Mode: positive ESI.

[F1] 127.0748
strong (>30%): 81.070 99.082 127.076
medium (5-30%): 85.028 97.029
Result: Ion C7H11O2+, likely [M+H]+ of C7H10O2; structure open. (p = 0.91). Retention 54 s.
Fragment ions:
- 81.070: C6H9+ (CH2O2 lost)
- 85.028: C4H5O2+ (C3H6 lost)
- 97.029: C5H5O2+ (C2H6 lost)
- 99.082: C6H11O+ (CO lost)
- 127.076: C7H11O2+ precursor
Possible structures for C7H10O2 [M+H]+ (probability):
- 3-propan-2-yl-3H-furan-2-one, CC(C)C1C=COC1=O, p=0.28
- 2-ethylidene-5-methyloxolan-3-one, CC=C1OC(C)CC1=O, p=0.13
- 6-oxohept-3-enal, CC(=O)CC=CCC=O, p=0.12
- something else, p=0.47

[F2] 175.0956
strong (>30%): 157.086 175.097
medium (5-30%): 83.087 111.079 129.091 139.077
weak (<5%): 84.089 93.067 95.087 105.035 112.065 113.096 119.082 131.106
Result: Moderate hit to Suberic acid, O=C(O)CCCCCCC(=O)O; C8H14O4 as [M+H]+. The formula is firmer than the structure. Shorthand FA 8:1;O2. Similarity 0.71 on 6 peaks. Retention 160 s.
Fragment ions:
- 83.087: C6H11+ (C2H4O4 lost)
- 111.079: C7H11O+ (CH2O2 + H2O lost)
- 129.091: C7H13O2+ (CH2O2 lost)
- 139.077: C8H11O2+ (2 H2O lost)
- 157.086: C8H13O3+ (H2O lost)
- 175.097: C8H15O4+ precursor

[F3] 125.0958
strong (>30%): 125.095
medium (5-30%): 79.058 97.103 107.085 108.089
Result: Composition C8H13O+; not identified further. (p = 1.00). Retention 202 s.
Fragment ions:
- 97.103: C7H13+ (CO lost)
- 107.085: C8H11+ (H2O lost)
- 125.095: C8H13O+ precursor

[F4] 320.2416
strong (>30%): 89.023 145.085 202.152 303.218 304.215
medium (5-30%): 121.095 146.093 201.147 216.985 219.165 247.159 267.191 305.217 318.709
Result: Composition C16H34NO5+; not identified further. (p = 0.99). Retention 403 s.
Fragment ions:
- 89.023: C3H5O3+
- 145.085: C7H13O3+ (C9H21NO2 lost)
- 201.147: C11H21O3+ (C5H13NO2 lost)
- 303.218: C16H31O5+ (NH3 lost)
- 304.215: C15H30NO5+ (CH4 lost)

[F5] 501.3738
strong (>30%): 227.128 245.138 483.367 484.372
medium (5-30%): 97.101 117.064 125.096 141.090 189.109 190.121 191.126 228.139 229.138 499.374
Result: Composition C28H53O7+; not identified further. Another ion of the same compound would help confirm this. (p = 0.93). Retention 468 s.
Fragment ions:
- 97.101: C7H13+
- 125.096: C8H13O+
- 141.090: C8H13O2+
- 191.126: C9H19O4+
- 227.128: C12H19O4+
- 245.138: C12H21O5+
- 483.367: C28H51O6+ (H2O lost)

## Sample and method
Acquired on: maXis
Sample metadata: run type: blank; method: reverse phase C18, positive ESI, Maxis Impact II
Data set: Lululemon clothes study
